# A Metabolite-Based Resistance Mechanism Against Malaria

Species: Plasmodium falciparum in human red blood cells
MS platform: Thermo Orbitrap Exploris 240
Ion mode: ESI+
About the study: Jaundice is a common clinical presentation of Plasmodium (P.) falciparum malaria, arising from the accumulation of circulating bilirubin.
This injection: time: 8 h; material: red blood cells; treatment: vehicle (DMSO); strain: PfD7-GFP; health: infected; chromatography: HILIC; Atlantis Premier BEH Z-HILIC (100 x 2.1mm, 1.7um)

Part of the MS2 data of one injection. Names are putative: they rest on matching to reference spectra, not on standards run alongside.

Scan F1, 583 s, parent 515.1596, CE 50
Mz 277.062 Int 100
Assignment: The ion is C16H36KN4O8S2+. This ion alone may not settle the call.

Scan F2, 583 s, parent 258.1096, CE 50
Mz 60.081 Int 17 (C3H10N+)
Mz 86.096 Int 25 (C5H12N+)
Mz 104.107 Int 100 (C5H14NO+)
Mz 125.000 Int 32 (C2H6O4P+)
Mz 184.074 Int 19 (C5H15NO4P+)
Mz 234.820 Int 5
Assignment: [M+H]+ of Glycero-3-phosphocholine (C8H20NO6P); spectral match. C[N+](C)(C)CCOP(=O)([O-])OCC(O)CO. (Lipids and lipid-like molecules / Glycerophospholipids)

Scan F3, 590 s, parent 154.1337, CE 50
Mz 60.081 Int 22 (C3H10N+)
Mz 95.060 Int 100 (C5H7N2+)
Mz 154.134 Int 66 (C8H16N3+ (precursor))
Assignment: The ion is C8H16N3+. Possibly formed in the source.

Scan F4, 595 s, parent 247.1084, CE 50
Mz 55.914 Int 13
Mz 144.992 Int 100 (C3H6NaO3S+)
Mz 190.052 Int 18 (C5H13NNaO3S+)
Mz 247.109 Int 63 (C8H20N2NaO3S+ (precursor))
Assignment: The ion is C8H20N2NaO3S+. Class: Organic sulfonic acids and derivatives. This ion alone may not settle the call.

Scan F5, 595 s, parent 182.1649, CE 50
Mz 83.878 Int 25
Mz 98.097 Int 33 (C6H12N+)
Mz 111.092 Int 28 (C6H11N2+)
Mz 135.127 Int 24
Mz 139.123 Int 100 (C8H15N2+)
Assignment: The ion is C10H20N3+.

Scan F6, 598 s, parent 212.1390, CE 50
Mz 50.897 Int 4
Mz 58.065 Int 4 (C3H8N+)
Mz 60.081 Int 36 (C3H10N+)
Mz 68.049 Int 6 (C4H6N+)
Mz 83.061 Int 6 (C4H7N2+)
Mz 98.087 Int 5
Mz 99.055 Int 8 (C4H7N2O+)
Mz 107.060 Int 6 (C6H7N2+)
Mz 109.076 Int 24 (C6H9N2+)
Mz 111.055 Int 98 (C5H7N2O+)
Mz 125.071 Int 21 (C6H9N2O+)
Mz 135.055 Int 19 (C7H7N2O+)
Mz 153.066 Int 100 (C7H9N2O2+)
Mz 212.139 Int 5 (C10H18N3O2+ (precursor))
Assignment: The ion is C10H18N3O2+.

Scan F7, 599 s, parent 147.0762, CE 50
Mz 84.044 Int 100 (C4H6NO+)
Mz 101.071 Int 5 (C4H9N2O+)
Mz 130.050 Int 52 (C5H8NO3+)
Mz 147.076 Int 6 (C5H11N2O3+ (precursor))
Assignment: C5H10N2O3, seen as [M+H]+. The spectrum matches Glutamine, N=C(O)CCC(N)C(=O)O (MSI level 2). (Organic acids and derivatives > Carboxylic acids and derivatives)

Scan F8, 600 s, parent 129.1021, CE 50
Mz 41.039 Int 5 (C3H5+)
Mz 53.909 Int 4
Mz 83.061 Int 18 (C4H7N2+)
Mz 84.044 Int 74 (C4H6NO+)
Mz 84.081 Int 8 (C5H10N+)
Mz 112.099 Int 46
Mz 112.109 Int 7
Mz 129.102 Int 100 (C6H13N2O+ (precursor))
Assignment: The ion is C6H13N2O+.

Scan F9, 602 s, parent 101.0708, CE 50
Mz 41.039 Int 4 (C3H5+)
Mz 56.049 Int 31 (C3H6N+)
Mz 84.044 Int 100 (C4H6NO+)
Assignment: The ion is C4H9N2O+.

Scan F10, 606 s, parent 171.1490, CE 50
Mz 41.065 Int 19
Mz 46.063 Int 22
Mz 46.065 Int 100 (C2H8N+)
Mz 58.896 Int 21
Mz 72.045 Int 83 (C3H6NO+)
Mz 83.085 Int 34 (C6H11+)
Mz 89.071 Int 50 (C3H9N2O+)
Mz 100.112 Int 28 (C6H14N+)
Mz 134.822 Int 19
Mz 164.135 Int 20
Mz 171.150 Int 31 (C9H19N2O+ (precursor))
Assignment: The ion is C9H19N2O+.
Structure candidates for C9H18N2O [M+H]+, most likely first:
- 3-Cyclohexyl-1,1-dimethylurea, CN(C)C(=O)NC1CCCCC1 14%
- other 86%

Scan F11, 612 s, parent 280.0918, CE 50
Mz 86.096 Int 29 (C5H12N+)
Mz 104.107 Int 68 (C5H14NO+ choline)
Mz 220.991 Int 5
Mz 221.018 Int 100 (C5H11NaO6P+ (*CCOP(=O)([O-])OCC(O)CO))
Mz 280.092 Int 17 (C8H20NNaO6P+ (precursor))
Assignment: [M+Na]+ of C8H20NO6P: Glycero-3-phosphocholine, C[N+](C)(C)CCOP(=O)([O-])OCC(O)CO. Class: Glycerophospholipids.
Structure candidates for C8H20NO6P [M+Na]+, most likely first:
- Glycero-3-phosphocholine, C[N+](C)(C)CCOP(=O)([O-])OCC(O)CO 98%
- other 2%

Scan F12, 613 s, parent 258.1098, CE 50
Mz 60.081 Int 11 (C3H10N+)
Mz 86.096 Int 25 (C5H12N+)
Mz 98.984 Int 5 (H4O4P+)
Mz 104.107 Int 100 (C5H14NO+)
Mz 125.000 Int 32 (C2H6O4P+)
Mz 184.073 Int 15 (C5H15NO4P+)
Mz 258.110 Int 10 (C8H21NO6P+ (precursor))
Assignment: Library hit: Glycero-3-phosphocholine; C8H20NO6P; [M+H]+; C[N+](C)(C)CCOP(=O)([O-])OCC(O)CO. Belongs to Lipids and lipid-like molecules / Glycerophospholipids.

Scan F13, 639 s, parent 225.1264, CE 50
Mz 54.902 Int 19
Mz 58.065 Int 100 (C3H8N+)
Mz 168.069 Int 42 (C5H14NO3S+)
Mz 225.126 Int 38 (C8H21N2O3S+ (precursor))
Assignment: The ion is C8H21N2O3S+.

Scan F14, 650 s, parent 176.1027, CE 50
Mz 70.065 Int 100 (C4H8N+)
Mz 113.071 Int 56 (C5H9N2O+)
Mz 114.055 Int 6 (C5H8NO2+)
Mz 115.087 Int 5 (C5H11N2O+)
Mz 159.076 Int 42 (C6H11N2O3+)
Mz 176.105 Int 4 (C6H14N3O3+ (precursor))
Assignment: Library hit: Citrulline; C6H13N3O3; [M+H]+; NC(=O)NCCCC(N)C(=O)O. (Organic acids and derivatives / Carboxylic acids and derivatives)

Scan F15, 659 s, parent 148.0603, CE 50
Mz 56.049 Int 7 (C3H6N+)
Mz 84.044 Int 100 (C4H6NO+)
Mz 102.055 Int 24 (C4H8NO2+)
Mz 130.050 Int 19 (C5H8NO3+)
Mz 148.060 Int 7 (C5H10NO4+ (precursor))
Assignment: [M+H]+, C5H9NO4, NC(CCC(=O)O)C(=O)O, glutamic acid [level 2]. Class: Organic acids and derivatives / Carboxylic acids and derivatives.

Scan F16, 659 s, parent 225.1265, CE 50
Mz 58.065 Int 100 (C3H8N+)
Mz 81.915 Int 8
Mz 123.011 Int 8 (C3H7O3S+)
Mz 168.069 Int 62 (C5H14NO3S+)
Mz 211.109 Int 7
Mz 225.127 Int 58 (C8H21N2O3S+ (precursor))
Assignment: The ion is C8H21N2O3S+. Class: Organic sulfonic acids and derivatives.
Structure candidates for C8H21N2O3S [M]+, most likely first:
- 3-aminopropyl-dimethyl-(3-sulfopropyl)azanium, C[N+](C)(CCCN)CCCS(=O)(=O)O 30%
- other 70%

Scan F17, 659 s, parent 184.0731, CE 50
Mz 72.081 Int 100 (C4H10N+)
Mz 86.096 Int 36 (C5H12N+)
Mz 113.108 Int 34
Mz 124.998 Int 28
Mz 142.144 Int 26
Mz 184.073 Int 36 (C5H15NO4P+ (precursor))
Assignment: The ion is C5H15NO4P+. Class: Organic phosphoric acids and derivatives.

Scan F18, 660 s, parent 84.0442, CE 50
Mz 41.039 Int 11 (C3H5+)
Mz 42.034 Int 4 (C2H4N+)
Mz 56.049 Int 33 (C3H6N+)
Mz 84.044 Int 100 (C4H6NO+ (precursor))
Assignment: The ion is C4H6NO+. Possibly formed in the source.

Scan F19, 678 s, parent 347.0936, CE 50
Mz 56.050 Int 2 (C3H6N+)
Mz 70.065 Int 12 (C4H8N+)
Mz 84.081 Int 14 (C5H10N+)
Mz 97.076 Int 9 (C5H9N2+)
Mz 112.099 Int 21
Mz 113.108 Int 3 (C6H13N2+)
Mz 120.011 Int 3 (C3H6NO2S+)
Mz 152.037 Int 3 (C4H10NO3S+)
Mz 164.038 Int 3 (C5H10NO3S+)
Mz 192.057 Int 7
Mz 196.064 Int 7 (C6H14NO4S+)
Mz 221.095 Int 7 (C8H17N2O3S+)
Mz 239.106 Int 11 (C8H19N2O4S+)
Mz 347.094 Int 100 (C10H23N2O7S2+ (precursor))
Assignment: Ion C10H23N2O7S2+, likely [M+H]+ of C10H22N2O7S2; structure open. Class: Diazinanes.
Structure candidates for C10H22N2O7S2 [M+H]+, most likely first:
- O=S(=O)(O)CCOCCN1CCN(CCS(=O)(=O)O)CC1 (in silico) 21%
- O=S(=O)(O)CCOS(=O)(=O)CCN1CCN(CCO)CC1 5%
- other 74%

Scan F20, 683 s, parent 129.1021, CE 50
Mz 46.026 Int 11
Mz 58.065 Int 15 (C3H8N+)
Mz 83.061 Int 13 (C4H7N2+)
Mz 84.081 Int 18 (C5H10N+)
Mz 110.941 Int 11
Mz 112.100 Int 46
Mz 112.111 Int 25
Mz 129.102 Int 100 (C6H13N2O+ (precursor))
Assignment: The ion is C6H13N2O+.
Structure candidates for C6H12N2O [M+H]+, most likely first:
- 1-oxido-4-aza-1-azoniabicyclo[2.2.2]octane, [O-][N+]12CCN(CC1)CC2 22%
- 6-hydroxy-1,6-diazabicyclo[3.2.1]octane, ON1CN2CCCC1C2 4%
- other 74%

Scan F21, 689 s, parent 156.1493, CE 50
Mz 58.925 Int 12
Mz 70.066 Int 20 (C4H8N+)
Mz 72.081 Int 100 (C4H10N+)
Mz 75.906 Int 11
Mz 85.076 Int 96 (C4H9N2+)
Mz 113.108 Int 37 (C6H13N2+)
Mz 156.150 Int 22 (C8H18N3+ (precursor))
Assignment: Ion C8H18N3+, likely [M+H]+ of C8H17N3; structure open.

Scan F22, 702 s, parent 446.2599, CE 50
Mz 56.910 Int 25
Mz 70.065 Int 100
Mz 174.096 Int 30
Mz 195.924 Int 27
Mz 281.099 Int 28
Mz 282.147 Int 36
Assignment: No annotation.

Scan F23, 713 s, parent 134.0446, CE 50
Mz 43.018 Int 11 (C2H3O+)
Mz 46.029 Int 17 (CH4NO+)
Mz 70.029 Int 7 (C3H4NO+)
Mz 72.081 Int 5
Mz 74.024 Int 100 (C2H4NO2+)
Mz 88.039 Int 51 (C3H6NO2+)
Mz 116.034 Int 6 (C4H6NO3+)
Mz 134.045 Int 6 (C4H8NO4+ (precursor))
Assignment: C4H7NO4, seen as [M+H]+. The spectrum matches Aspartic acid, NC(CC(=O)O)C(=O)O (MSI level 2). (Carboxylic acids and derivatives)

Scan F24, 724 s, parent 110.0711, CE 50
Mz 56.049 Int 8 (C3H6N+)
Mz 81.045 Int 3 (C4H5N2+)
Mz 82.052 Int 2
Mz 83.060 Int 41 (C4H7N2+)
Mz 93.045 Int 27 (C5H5N2+)
Mz 110.071 Int 100 (C5H8N3+ (precursor))
Assignment: The ion is C5H8N3+. Possibly formed in the source.

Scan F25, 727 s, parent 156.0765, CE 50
Mz 83.060 Int 11 (C4H7N2+ (*Cc1cnc[nH]1))
Mz 93.045 Int 6 (C5H5N2+)
Mz 95.060 Int 7 (C5H7N2+)
Mz 110.071 Int 100 (C5H8N3+ histidine immonium)
Mz 156.077 Int 18 (C6H10N3O2+ (precursor))
Assignment: C6H9N3O2, seen as [M+H]+. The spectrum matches histidine, NC(Cc1cnc[nH]1)C(=O)O (MSI level 2). Belongs to Organic acids and derivatives / Carboxylic acids and derivatives.

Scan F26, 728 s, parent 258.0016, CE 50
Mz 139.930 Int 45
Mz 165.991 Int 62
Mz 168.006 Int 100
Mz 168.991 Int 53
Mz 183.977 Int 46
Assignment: Not annotated.

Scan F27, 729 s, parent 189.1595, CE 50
Mz 60.081 Int 27 (C3H10N+ protonated trimethylamine)
Mz 84.081 Int 100 (C5H10N+)
Mz 130.086 Int 35 (C6H12NO2+)
Mz 189.160 Int 20 (C9H21N2O2+ (precursor))
Assignment: Level 2: Nepsilon,nepsilon,nepsilon-trimethyllysine | C9H20N2O2 | [M+H]+ | C[N+](C)(C)CCCCC(N)C(=O)[O-]. Compound class: Organic acids and derivatives > Carboxylic acids and derivatives.

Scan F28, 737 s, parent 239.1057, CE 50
Mz 88.076 Int 15 (C4H10NO+)
Mz 89.060 Int 36 (C4H9O2+)
Mz 112.100 Int 11
Mz 131.118 Int 17 (C6H15N2O+)
Mz 152.037 Int 11 (C4H10NO3S+)
Mz 192.057 Int 12
Mz 239.106 Int 100 (C8H19N2O4S+ (precursor))
Assignment: [M+H]+ of C8H18N2O4S: 4-(2-Hydroxyethyl)-1-piperazineethanesulfonic acid, O=S(=O)(O)CCN1CCN(CCO)CC1, or an isomer much like it. Class: Diazinanes.
Structure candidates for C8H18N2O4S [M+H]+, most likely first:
- 4-(2-Hydroxyethyl)-1-piperazineethanesulfonic acid, O=S(=O)(O)CCN1CCN(CCO)CC1 46%
- other 54%

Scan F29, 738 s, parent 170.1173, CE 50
Mz 55.054 Int 100 (C4H7+)
Mz 68.940 Int 63
Mz 97.101 Int 81 (C7H13+)
Mz 144.139 Int 63
Assignment: The ion is C9H16NO2+.

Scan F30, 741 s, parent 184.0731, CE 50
Mz 46.944 Int 15
Mz 56.040 Int 15
Mz 72.081 Int 37 (C4H10N+)
Mz 86.096 Int 88 (C5H12N+)
Mz 113.108 Int 24
Mz 125.000 Int 75 (C2H6O4P+)
Mz 184.073 Int 100 (C5H15NO4P+ (precursor))
Assignment: [M]+ of C5H15NO4P: Phosphocholine, C[N+](C)(C)CCOP(=O)([O-])O.
Structure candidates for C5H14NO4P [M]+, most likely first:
- Phosphocholine, C[N+](C)(C)CCOP(=O)([O-])O 92%
- other 8%

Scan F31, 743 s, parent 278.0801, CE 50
Mz 60.081 Int 46 (C3H10N+)
Mz 84.909 Int 9
Mz 95.060 Int 100 (C5H7N2+)
Mz 111.056 Int 13 (C5H7N2O+)
Mz 154.135 Int 25 (C8H16N3+)
Mz 198.123 Int 20 (C9H16N3O2+)
Mz 278.081 Int 22 (C9H16N3O5S+ (precursor))
Assignment: Ion C9H16N3O5S+, likely [M]+ of C9H16N3O5S; structure open. Class: Carboxylic acids and derivatives.
Structure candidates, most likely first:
- C[N+](C)(C)C(Cc1cnc(S(=O)(=O)O)[nH]1)C(=O)[O-] as [M]+ 15%
- C[N+](C)(C)C(Cc1cn(S(=O)(=O)O)cn1)C(=O)O as [M]+ (in silico) 9%
- other 76%

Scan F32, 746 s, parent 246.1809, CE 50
Mz 58.065 Int 38 (C3H8N+)
Mz 59.073 Int 6
Mz 60.081 Int 9 (C3H10N+)
Mz 82.065 Int 5 (C5H8N+)
Mz 84.081 Int 14 (C5H10N+)
Mz 100.076 Int 100 (C5H10NO+)
Mz 117.102 Int 65 (C5H13N2O+)
Mz 118.086 Int 8 (C5H12NO2+)
Mz 246.181 Int 69 (C11H24N3O3+ (precursor))
Assignment: The ion is C11H24N3O3+. Class: Carboxylic acids and derivatives.
Structure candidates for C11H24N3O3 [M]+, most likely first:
- C[N+](C)(C)CC(=O)NCCCCC(N)C(=O)O 22%
- C[N+](C)(C)CC(=O)NC(CCCCN)C(=O)O (in silico) 12%
- other 66%

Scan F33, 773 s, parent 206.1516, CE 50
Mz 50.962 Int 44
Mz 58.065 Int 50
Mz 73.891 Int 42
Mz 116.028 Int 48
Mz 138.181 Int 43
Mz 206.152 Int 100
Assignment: No annotation.
